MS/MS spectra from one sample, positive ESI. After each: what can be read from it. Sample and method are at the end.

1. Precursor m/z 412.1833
strong (>30%): 175.119 [C6H15N4O2+] 276.167 [C10H22N5O4+ (C7H4O3 lost)] 311.135 [C13H19N4O5+ (C4H7NO2 lost)] 70.065 [C4H8N+] 412.183 [C17H26N5O7+ precursor] 115.087 [C5H11N2O+] 112.087 [C5H10N3+] 154.050 [C7H8NO3+]
medium (5-30%): 293.125 [C13H17N4O4+ (C4H9NO3 lost)] 137.023 [C7H5O3+] 95.060 [C5H7N2+] 259.140 [C10H19N4O4+ (C7H7NO3 lost)] 158.092 [C6H12N3O2+] 276.098 [C13H14N3O4+ (C4H12N2O3 lost)] 251.103 [C12H15N2O4+ (C5H11N3O3 lost)] 114.103 [C5H12N3+] 157.108 [C6H13N4O+] 248.103 [C12H14N3O3+ (C5H12N2O4 lost)] 110.071 [C5H8N3+] 214.166 [C9H20N5O+ (C8H6O6 lost)] 116.071 [C5H10NO2+] 217.119 [C9H17N2O4+ (C8H9N3O3 lost)] 232.140 [C8H18N5O3+ (C9H8O4 lost)] 258.156 [C10H20N5O3+ (C7H6O4 lost)]
weak (<5%): 130.098 [C5H12N3O+] 74.060 [C3H8NO+] 231.076 [C12H11N2O3+ (C5H15N3O4 lost)] 72.081 [C4H10N+]
Call: Ion C17H26N5O7+, likely [M+H]+ of C17H25N5O7; structure open. Class: Carboxylic acids and derivatives. Estimated probability 0.95. RT 144 s.
Ranked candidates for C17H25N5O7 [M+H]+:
- Benarthin, CC(O)C(NC(=O)C(CCCNC(=N)N)NC(=O)c1cccc(O)c1O)C(=O)O 47%
- something else 53%

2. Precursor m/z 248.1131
strong (>30%): 72.081 [C4H10N+ (C6H8O6 lost)] 85.028 [C4H5O2+ (C6H13NO4 lost)]
medium (5-30%): 118.086 [C5H12NO2+ (C5H6O4 lost)] 55.054 [C4H7+ (C6H11NO6 lost)] 57.033 [C3H5O+ (C7H13NO5 lost)]
weak (<5%): 131.034
Call: Ion C10H18NO6+, likely [M+H]+ of C10H17NO6; structure open. Class: Carboxylic acids and derivatives. Estimated probability 0.99. RT 154 s.

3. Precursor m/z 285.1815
strong (>30%): 126.091 [C7H12NO+ (C7H13NO3 lost)] 84.081 [C5H10N+]
medium (5-30%): 98.060 [C5H8NO+ (C9H17NO3 lost)] 128.107 [C7H14NO+ (C7H11NO3 lost)] 86.096 [C5H12N+ (C9H13NO4 lost)] 70.065 [C4H8N+] 203.118 [C12H15N2O+ (C2H10O3 lost)] 108.081 [C7H10N+ (C7H15NO4 lost)] 82.065 [C5H8N+] 110.097 [C7H12N+ (C7H13NO4 lost)] 239.176 168.066 [C8H10NO3+ (C6H15NO lost)] 285.182 [C14H25N2O4+ precursor] 81.070 [C6H9+] 98.096 [C6H12N+ (C8H13NO4 lost)]
weak (<5%): 154.087 [C8H12NO2+ (C6H13NO2 lost)] 69.033 [C4H5O+] 161.108 195.113 86.060 172.097 68.049 58.065 71.049 175.122 122.060 69.070 221.130
Call: Ion C14H25N2O4+, likely [M+H]+ of C14H24N2O4; structure open. Estimated probability 0.92. RT 153 s.

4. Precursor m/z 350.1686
strong (>30%): 253.116 [C10H18N2NaO4+ (C5H7NO lost)]
medium (5-30%): 165.100 [C7H14N2NaO+ (C8H11NO4 lost)] 166.084 [C7H13NNaO2+ (C8H12N2O3 lost)] 235.105 [C10H16N2NaO3+ (C5H9NO2 lost)] 350.169 [C15H25N3NaO5+ precursor]
weak (<5%): 70.065 110.071 211.106 207.111 138.052 84.080
Call: Ion C15H25N3NaO5+, likely [M+Na]+ of C15H25N3O5; structure open. Class: Carboxylic acids and derivatives. Estimated probability 0.98. RT 155 s.
Ranked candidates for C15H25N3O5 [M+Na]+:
- CC(=O)NCCCCC(NC(C)=O)C(=O)N1CCCC1C(=O)O (in silico) 17%
- something else 83%

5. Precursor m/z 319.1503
strong (>30%): 86.096 [C5H12N+] 114.055 [C5H8NO2+] 142.050 [C6H8NO3+ (C7H15NO4 lost)] 132.102 [C6H14NO2+ (C7H9NO5 lost)]
medium (5-30%): 84.044 [C4H6NO+] 198.113 [C10H16NO3+ (C3H7NO4 lost)] 130.050 [C5H8NO3+ (C8H15NO4 lost)] 69.070 [C5H9+] 68.049 [C4H6N+] 96.044 [C5H6NO+] 244.118 [C11H18NO5+ (C2H5NO2 lost)]
weak (<5%): 170.118
Call: Ion C13H23N2O7+, likely [M+H]+ of C13H22N2O7; structure open. Class: Carboxylic acids and derivatives. Estimated probability 1.00. RT 150 s.

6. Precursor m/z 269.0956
strong (>30%): 124.075 [C7H10NO+ (C5H7NO2S lost)]
medium (5-30%): 199.090 [C9H15N2OS+ (C3H2O2 lost)] 182.063 [C9H12NOS+ (C3H5NO2 lost)] 110.071 169.097 [C8H13N2O2+ (C4H4OS lost)] 158.063 [C7H12NOS+ (C5H5NO2 lost)]
weak (<5%): 98.060 [C5H8NO+ (C7H9NO2S lost)] 97.010 [C5H5S+ (C7H12N2O3 lost)] 70.065 [C4H8N+ (C8H9NO3S lost)] 84.080 181.079 241.100 96.080 112.039
Call: Ion formula C12H17N2O3S+; adduct and structure open. Estimated probability 0.94. RT 157 s.

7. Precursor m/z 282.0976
strong (>30%): 166.086 [C9H12NO2+ (C4H4O4 lost)] 148.076 [C9H10NO+ (C4H6O5 lost)] 236.092 [C12H14NO4+ (CH2O2 lost)] 152.107 [C9H14NO+ (C4H2O5 lost)] 223.060 [C11H11O5+ (C2H5NO lost)] 153.055 [C8H9O3+ (C5H7NO3 lost)] 85.028 [C4H5O2+ (C9H11NO4 lost)] 218.082 [C12H12NO3+ (CH2O2 + H2O lost)] 134.060 [C8H8NO+ (C5H8O5 lost)]
medium (5-30%): 149.060 [C9H9O2+ (C4H7NO4 lost)] 265.071 [C13H13O6+ (NH3 lost)] 177.055 [C10H9O3+ (C3H7NO3 lost)] 165.079 [C9H11NO2+•] 219.066 [C12H11O4+ (CH5NO2 lost)] 134.096 [C9H12N+ (C4H4O6 lost)] 151.075 [C9H11O2+ (C4H5NO4 lost)] 121.065 [C8H9O+ (C5H7NO5 lost)] 264.087 [C13H14NO5+ (H2O lost)] 167.070 [C9H11O3+ (C4H5NO3 lost)] 221.081 [C12H13O4+ (CH3NO2 lost)] 57.033 [C3H5O+] 137.060 [C8H9O2+ (C5H7NO4 lost)] 190.087 [C11H12NO2+ (C2H4O4 lost)] 123.044 [C7H7O2+ (C6H9NO4 lost)] 70.065 [C4H8N+] 123.067
weak (<5%): 84.044 [C4H6NO+ (C9H10O5 lost)] 152.071 [C8H10NO2+ (C5H6O4 lost)]
Call: Ion C13H16NO6+, likely [M+H]+ of C13H15NO6; structure open. Class: Carboxylic acids and derivatives. Estimated probability 0.97. RT 151 s.

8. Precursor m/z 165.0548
strong (>30%): 95.049 [C6H7O+ (C3H2O2 lost)] 123.044 [C7H7O2+ (C2H2O lost)] 119.049 [C8H7O+ (CH2O2 lost)] 91.054 [C7H7+ (C2H2O3 lost)]
medium (5-30%): 123.092 122.084 77.038 [C6H5+ (C3H4O3 lost)] 109.065 [C7H9O+ (C2O2 lost)] 147.092 93.045
weak (<5%): 81.070 67.054 118.963 103.055 [C8H7+ (CH2O3 lost)] 147.044 [C9H7O2+ (H2O lost)] 93.070 [C7H9+ (C2O3 lost)] 70.065 65.039 137.107 55.934 79.054 [C6H7+ (C3H2O3 lost)] 55.018 100.952
Call: Level 3: related to the [M+H-H2O]+ ion of Tropic acid, O=C(O)C(CO)c1ccccc1, with +O (+15.9949 Da). 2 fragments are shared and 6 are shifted. That gives C9H9O3+. The formula is firmer than the structure. RT 153 s.

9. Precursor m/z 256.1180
strong (>30%): 164.107 [C10H14NO+ (C2H4O4 lost)] 125.083
medium (5-30%): 109.065 [C7H9O+ (C5H9NO4 lost)] 256.119 [C12H18NO5+ precursor] 136.112 [C9H14N+ (C3H4O5 lost)] 84.044 [C4H6NO+ (C8H12O4 lost)] 126.091 [C7H12NO+ (C5H6O4 lost)] 81.070 [C6H9+ (C6H9NO5 lost)] 210.113 [C11H16NO3+ (CH2O2 lost)] 192.102 [C11H14NO2+ (CH2O2 + H2O lost)] 124.076 [C7H10NO+ (C5H8O4 lost)] 85.028 [C4H5O2+ (C8H13NO3 lost)] 130.050 [C5H8NO3+ (C7H10O2 lost)] 108.081 [C7H10N+ (C5H8O5 lost)]
weak (<5%): 122.096 [C8H12N+ (C4H6O5 lost)] 164.071 [C9H10NO2+ (C3H8O3 lost)] 79.054 [C6H7+ (C6H11NO5 lost)] 150.091 [C9H12NO+ (C3H6O4 lost)] 97.076 110.060 122.060 93.070 70.065 95.085 114.055 86.096 55.054 88.075
Call: Ion formula probably C12H18NO5+. This ion alone may not settle the call. Estimated probability 0.82. RT 152 s.

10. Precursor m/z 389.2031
strong (>30%): 84.044 [C4H6NO+] 86.096 [C5H12N+] 198.112 [C10H16NO3+ (C6H13N3O4 lost)] 130.050 [C5H8NO3+] 241.082 [C10H13N2O5+ (C6H16N2O2 lost)] 132.102 [C6H14NO2+] 170.118 [C9H16NO2+]
medium (5-30%): 258.108 [C10H16N3O5+ (C6H13NO2 lost)] 223.071 371.192 [C16H27N4O6+ (H2O lost)] 129.066 [C5H9N2O2+] 147.076 [C5H11N2O3+] 197.128 [C10H17N2O2+ (C6H12N2O5 lost)] 240.098 [C10H14N3O4+ (C6H15NO3 lost)] 195.076 [C9H11N2O3+ (C7H18N2O4 lost)] 151.123 [C9H15N2+] 213.087 [C9H13N2O4+ (C7H16N2O3 lost)] 69.070 [C5H9+] 152.107 [C9H14NO+] 110.071 [C5H8N3+]
weak (<5%): 167.081 [C8H11N2O2+] 243.134 [C11H19N2O4+ (C5H10N2O3 lost)] 242.066 [C10H12NO6+ (C6H17N3O lost)] 70.065 389.202 [C16H29N4O7+ precursor] 72.081 325.188 212.103
Call: Ion C16H29N4O7+, likely [M+H]+ of C16H28N4O7; structure open. Estimated probability 0.95. RT 146 s.
Ranked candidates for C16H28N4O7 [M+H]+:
- Glu-Gln-Leu, CC(C)CC(NC(=O)C(CCC(N)=O)NC(=O)C(N)CCC(=O)O)C(=O)O 13%
- something else 87%

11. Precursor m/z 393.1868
strong (>30%): 164.070 [C9H10NO2+] 208.060 [C10H10NO4+ (C6H19NO5 lost)] 86.096 [C5H12N+] 180.065 [C9H10NO3+] 198.112 [C10H16NO3+ (C6H13NO6 lost)] 81.033 [C5H5O+] 84.044 [C4H6NO+] 196.060 [C9H10NO4+ (C7H19NO5 lost)] 244.118 [C11H18NO5+ (C5H11NO4 lost)] 136.075 [C8H10NO+] 132.101 [C6H14NO2+] 130.049 [C5H8NO3+]
medium (5-30%): 200.128 [C10H18NO3+ (C6H11NO6 lost)] 152.070 [C8H10NO2+] 162.055 [C9H8NO2+] 339.156 [C16H23N2O6+ (3 H2O lost)] 170.118 [C9H16NO2+] 226.071 182.081 [C9H12NO3+] 154.122 [C9H16NO+] 98.060 [C5H8NO+] 97.028 [C5H5O2+] 120.080 [C8H10N+] 150.055 [C8H8NO2+] 198.076 [C9H12NO4+ (C7H17NO5 lost)] 152.107 [C9H14NO+] 248.103 [C14H16O4+•] 327.157
Call: Ion C16H29N2O9+, likely [M+H]+ of C16H28N2O9; structure open. Class: Carboxylic acids and derivatives. Estimated probability 0.92. RT 151 s.

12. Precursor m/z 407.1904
strong (>30%): 310.138 [C12H21N3NaO5+ (C5H7NO lost)] 165.100 [C7H14N2NaO+] 264.132 [C11H19N3NaO3+ (C6H9NO3 lost)] 407.192 [C17H28N4NaO6+ precursor]
medium (5-30%): 278.102 [C14H16NO5+ (C3H12N3NaO lost)] 166.086 [C9H12NO2+] 243.074 [C11H12N2NaO3+ (C6H16N2O3 lost)] 292.128 [C14H18N3O4+ (C3H10NNaO2 lost)] 242.072 110.071 [C5H8N3+] 84.044 [C4H6NO+] 260.093 [C14H14NO4+ (C3H14N3NaO2 lost)] 130.050 [C5H8NO3+] 70.065 [C4H8N+] 211.106 [C8H16N2NaO3+ (C9H12N2O3 lost)] 212.092 [C10H14NO4+ (C7H14N3NaO2 lost)] 197.068 [C10H10N2NaO+] 84.080 [C5H10N+] 194.081 [C10H12NO3+]
weak (<5%): 86.097 [C5H12N+] 236.093 [C12H14NO4+ (C5H14N3NaO2 lost)]
Call: Ion C17H28N4NaO6+, likely [M+Na]+ of C17H28N4O6; structure open. Estimated probability 0.99. RT 147 s.
Ranked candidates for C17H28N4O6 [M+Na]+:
- CC(=O)NCCCCC(NC(=O)CNC(C)=O)C(=O)N1CCCC1C(=O)O (in silico) 10%
- CC(=O)NCCCCC(NC(=O)C(C)NC=O)C(=O)N1CCCC1C(=O)O (in silico) 3%
- something else 87%

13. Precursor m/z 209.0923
strong (>30%): 139.087 [C7H11N2O+ (C3H2O2 lost)]
medium (5-30%): 110.060 [C6H8NO+ (C4H5NO2 lost)] 70.065 [C4H8N+ (C6H5NO3 lost)] 209.092 [C10H13N2O3+ precursor]
weak (<5%): 84.044 135.023 136.099 123.023 150.092
Call: Ion formula C10H13N2O3+; adduct and structure open. Estimated probability 0.98. RT 152 s.

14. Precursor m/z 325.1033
strong (>30%): 233.092 [C12H13N2O3+ (C2H4O4 lost)] 261.087 [C13H13N2O4+ (CH2O2 + H2O lost)]
medium (5-30%): 195.077 [C9H11N2O3+ (C5H6O4 lost)] 307.093 [C14H15N2O6+ (H2O lost)] 187.087 [C11H11N2O+ (C3H6O6 lost)] 110.071 215.082 [C12H11N2O2+ (C2H6O5 lost)] 85.028 [C4H5O2+] 149.071 [C8H9N2O+ (C6H8O6 lost)] 279.098 [C13H15N2O5+ (CH2O2 lost)]
weak (<5%): 70.065 [C4H8N+] 325.102 [C14H17N2O7+ precursor] 104.050 84.081 221.072 132.045 161.071
Call: Ion C14H17N2O7+, likely [M+H]+ of C14H16N2O7; structure open. Class: Carboxylic acids and derivatives. Estimated probability 0.97. RT 154 s.

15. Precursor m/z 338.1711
strong (>30%): 191.118 [C11H15N2O+ (C5H9NO4 lost)] 209.128 [C11H17N2O2+ (C5H7NO3 lost)]
medium (5-30%): 173.107 [C11H13N2+ (C5H11NO5 lost)] 110.071 [C5H8N3+] 180.076 [C8H10N3O2+ (C8H14O3 lost)] 338.170 [C16H24N3O5+ precursor] 120.081 [C8H10N+] 70.065 [C4H8N+] 135.091 [C8H11N2+] 320.161 [C16H22N3O4+ (H2O lost)] 84.044 [C4H6NO+] 84.081 [C5H10N+] 136.062 156.076 [C6H10N3O2+ (C10H14O3 lost)]
weak (<5%): 161.108 [C10H13N2+ (C6H11NO5 lost)] 191.082 [C10H11N2O2+ (C6H13NO3 lost)] 203.117 124.075 221.129 130.049 147.092 136.076 72.080 114.055 220.082 190.124 86.096 74.060
Call: Ion formula C16H24N3O5+; adduct and structure open. Class: Carboxylic acids and derivatives. Estimated probability 0.95. RT 151 s.

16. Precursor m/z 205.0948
strong (>30%): 205.095 [C9H14N2NaO2+ precursor]
medium (5-30%): 146.060 [C9H8NO+ (H6NNaO lost)] 118.065 [C8H8N+ (CH6NNaO2 lost)] 188.070 132.081 [C9H10N+ (H4NNaO2 lost)] 120.081 [C8H10N+ (CH4NNaO2 lost)]
weak (<5%): 144.081 159.092 84.081 [C5H10N+ (C4H4NNaO2 lost)] 55.934 84.045 [C4H6NO+ (C5H8NNaO lost)] 94.029 [C5H4NO+ (C4H10NNaO lost)] 143.073 67.009 117.070 [C9H9+ (H5N2NaO2 lost)] 91.054 [C7H7+ (C2H7N2NaO2 lost)] 89.914 106.014 108.065
Call: Ion formula C9H14N2NaO2+; adduct and structure open. This ion alone may not settle the call. Estimated probability 0.94. RT 145 s.

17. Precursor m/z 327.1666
strong (>30%): 168.077 [C7H10N3O2+ (C7H13NO3 lost)] 110.071 [C5H8N3+]
medium (5-30%): 196.072 [C8H10N3O3+ (C6H13NO2 lost)] 197.129 [C10H17N2O2+ (C4H6N2O3 lost)] 70.065 [C4H8N+] 84.080 [C5H10N+] 97.076 [C5H9N2+] 214.083 [C8H12N3O4+ (C6H11NO lost)] 112.076
weak (<5%): 85.028 [C4H5O2+] 86.096 [C5H12N+] 84.044 164.017 162.022 72.081 150.066 93.044 164.107 168.101
Call: Ion C14H23N4O5+, likely [M+H]+ of C14H22N4O5; structure open. Class: Carboxylic acids and derivatives. Estimated probability 0.98. RT 145 s.

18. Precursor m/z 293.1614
strong (>30%): 219.161 [C12H19N4+ (C2H2O3 lost)] 83.060 [C4H7N2+] 139.123 [C8H15N2+ (C6H6N2O3 lost)] 137.107 [C8H13N2+ (C6H8N2O3 lost)] 95.060 [C5H7N2+ (C9H14N2O3 lost)]
medium (5-30%): 134.071 [C7H8N3+ (C7H13NO3 lost)] 247.156 [C13H19N4O+ (CH2O2 lost)] 136.087 [C7H10N3+ (C7H11NO3 lost)] 69.044 [C3H5N2+] 124.087 [C6H10N3+ (C8H11NO3 lost)] 221.177 [C12H21N4+ (C2O3 lost)] 136.076 [C8H10NO+ (C6H11N3O2 lost)] 110.071 [C5H8N3+ (C9H13NO3 lost)] 163.123 [C10H15N2+ (C4H6N2O3 lost)] 109.063 149.082 [C7H9N4+ (C7H12O3 lost)] 120.055 [C6H6N3+ (C8H15NO3 lost)] 84.044 [C4H6NO+] 202.134 [C12H16N3+ (C2H5NO3 lost)] 107.060 [C6H7N2+ (C8H14N2O3 lost)] 122.071 [C6H8N3+ (C8H13NO3 lost)] 110.096 [C7H12N+ (C7H9N3O3 lost)] 293.160 [C14H21N4O3+ precursor]
weak (<5%): 125.107 [C7H13N2+ (C7H8N2O3 lost)] 100.112 [C6H14N+ (C8H7N3O3 lost)] 204.150 [C12H18N3+ (C2H3NO3 lost)] 70.065 [C4H8N+] 109.076 [C6H9N2+ (C8H12N2O3 lost)]
Call: Ion formula C14H21N4O3+; adduct and structure open. This ion alone may not settle the call. Estimated probability 0.91. RT 145 s.

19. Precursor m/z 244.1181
strong (>30%): 142.050 [C6H8NO3+ (C5H10O2 lost)] 169.086 [C9H13O3+ (C2H5NO2 lost)] 198.113 [C10H16NO3+ (CH2O2 lost)] 69.070 [C5H9+ (C6H9NO5 lost)] 85.028 [C4H5O2+ (C7H13NO3 lost)] 86.096 [C5H12N+ (C6H6O5 lost)]
medium (5-30%): 130.050 [C5H8NO3+ (C6H10O2 lost)] 73.065 [C4H9O+ (C7H9NO4 lost)] 244.118 [C11H18NO5+ precursor] 84.044 [C4H6NO+ (C7H12O4 lost)] 73.028 [C3H5O2+ (C8H13NO3 lost)] 97.065 [C6H9O+ (C5H9NO4 lost)] 156.065 [C7H10NO3+ (C4H8O2 lost)] 72.081 [C4H10N+ (C7H8O5 lost)] 141.091 [C8H13O2+ (C3H5NO3 lost)] 55.054 [C4H7+ (C7H11NO5 lost)] 57.033 [C3H5O+ (C8H13NO4 lost)] 68.049 [C4H6N+ (C7H12O5 lost)] 96.044 [C5H6NO+ (C6H12O4 lost)] 123.080 [C8H11O+ (C3H7NO4 lost)]
weak (<5%): 55.018 [C3H3O+ (C8H15NO4 lost)] 73.084 115.075 131.053 95.085 102.055 114.055 139.095
Call: Ion formula C11H18NO5+; adduct and structure open. Class: Carboxylic acids and derivatives. Estimated probability 1.00. RT 158 s.

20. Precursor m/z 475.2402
strong (>30%): 102.055 [C4H8NO2+] 72.081 [C4H10N+] 116.071 [C5H10NO2+] 84.044 [C4H6NO+] 118.086 [C5H12NO2+] 261.109 [C10H17N2O6+] 360.177 [C15H26N3O7+ (C5H9NO2 lost)] 225.087 [C10H13N2O4+]
medium (5-30%): 243.098 [C10H15N2O5+] 86.096 [C5H12N+] 215.103 [C9H15N2O4+] 70.065 [C4H8N+] 215.140 [C10H19N2O3+] 213.124 [C10H17N2O3+] 314.172 [C14H24N3O5+ (C6H11NO4 lost)] 114.055 [C5H8NO2+] 342.167 [C15H24N3O6+ (C5H11NO3 lost)] 217.082 [C8H13N2O5+] 316.151 [C13H22N3O6+ (C7H13NO3 lost)] 270.145 [C12H20N3O4+] 170.081 [C8H12NO3+] 241.119 [C11H17N2O4+] 201.123 [C9H17N2O3+] 324.157 296.162 197.092 [C9H13N2O3+] 142.050 [C6H8NO3+] 155.118 [C8H15N2O+]
Call: Ion C20H35N4O9+, likely [M+H]+ of C20H34N4O9; structure open. Estimated probability 0.97. RT 149 s.

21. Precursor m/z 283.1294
strong (>30%): 167.082 [C8H11N2O2+ (C5H8O3 lost)] 241.118 [C11H17N2O4+ (C2H2O lost)] 70.065 [C4H8N+] 139.087 [C7H11N2O+ (C6H8O4 lost)] 84.081 [C5H10N+ (C8H9NO5 lost)]
medium (5-30%): 140.071 [C7H10NO2+ (C6H9NO3 lost)] 111.092 [C6H11N2+ (C7H8O5 lost)] 172.097 [C8H14NO3+ (C5H5NO2 lost)] 57.033 [C3H5O+] 110.071 191.081 [C10H11N2O2+ (C3H8O3 lost)] 116.070 [C5H10NO2+ (C8H9NO3 lost)] 136.076 [C8H10NO+ (C5H9NO4 lost)] 86.096 [C5H12N+ (C8H7NO5 lost)] 283.129 [C13H19N2O5+ precursor] 103.039 [C4H7O3+ (C9H12N2O2 lost)] 126.091 [C7H12NO+ (C6H7NO4 lost)] 166.086 [C9H12NO2+ (C4H7NO3 lost)] 124.076 [C7H10NO+ (C6H9NO4 lost)] 265.119 213.124 [C10H17N2O3+ (C3H2O2 lost)] 122.060 [C7H8NO+ (C6H11NO4 lost)] 60.044 [C2H6NO+] 176.107 [C11H14NO+ (C2H5NO4 lost)] 150.091 [C9H12NO+ (C4H7NO4 lost)] 110.060 [C6H8NO+ (C7H11NO4 lost)]
weak (<5%): 112.076 [C6H10NO+ (C7H9NO4 lost)] 144.065 [C6H10NO3+ (C7H9NO2 lost)]
Call: Ion C13H19N2O5+, likely [M+H]+ of C13H18N2O5; structure open. Estimated probability 0.80. RT 144 s.

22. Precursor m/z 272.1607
strong (>30%): 113.071 [C5H9N2O+ (C7H13NO3 lost)] 272.161 [C12H22N3O4+ precursor] 139.074 [C6H9N3O+•] 226.155 [C11H20N3O2+ (CH2O2 lost)] 208.060 83.060 [C4H7N2+ (C8H15NO4 lost)] 84.044 [C4H6NO+ (C8H16N2O3 lost)] 70.028 [C3H4NO+] 162.055 [C9H8NO2+ (C3H14N2O2 lost)] 95.060 [C5H7N2+ (C7H15NO4 lost)] 167.118 [C9H15N2O+ (C3H7NO3 lost)]
medium (5-30%): 86.096 [C5H12N+ (C7H10N2O4 lost)] 72.044 [C3H6NO+] 85.028 [C4H5O2+ (C8H17N3O2 lost)] 180.065 [C9H10NO3+ (C3H12N2O lost)] 56.049 [C3H6N+] 141.066 [C6H9N2O2+ (C6H13NO2 lost)] 84.080 [C5H10N+ (C7H12N2O4 lost)] 134.060 [C8H8NO+ (C4H14N2O3 lost)] 141.102 [C7H13N2O+ (C5H9NO3 lost)] 208.144 [C11H18N3O+ (CH2O2 + H2O lost)] 113.107 [C6H13N2+ (C6H9NO4 lost)] 100.039 [C4H6NO2+ (C8H16N2O2 lost)] 90.055 [C3H8NO2+ (C9H14N2O2 lost)] 60.044 [C2H6NO+] 254.150 [C12H20N3O3+ (H2O lost)] 159.076 [C6H11N2O3+ (C6H11NO lost)] 96.044 [C5H6NO+ (C7H16N2O3 lost)]
Call: Ion formula probably C12H22N3O4+. Estimated probability 0.65. RT 147 s.

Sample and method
Organism: Amycolatopsis japonicum
Mass spectrometer: Orbitrap ID-X
Preparation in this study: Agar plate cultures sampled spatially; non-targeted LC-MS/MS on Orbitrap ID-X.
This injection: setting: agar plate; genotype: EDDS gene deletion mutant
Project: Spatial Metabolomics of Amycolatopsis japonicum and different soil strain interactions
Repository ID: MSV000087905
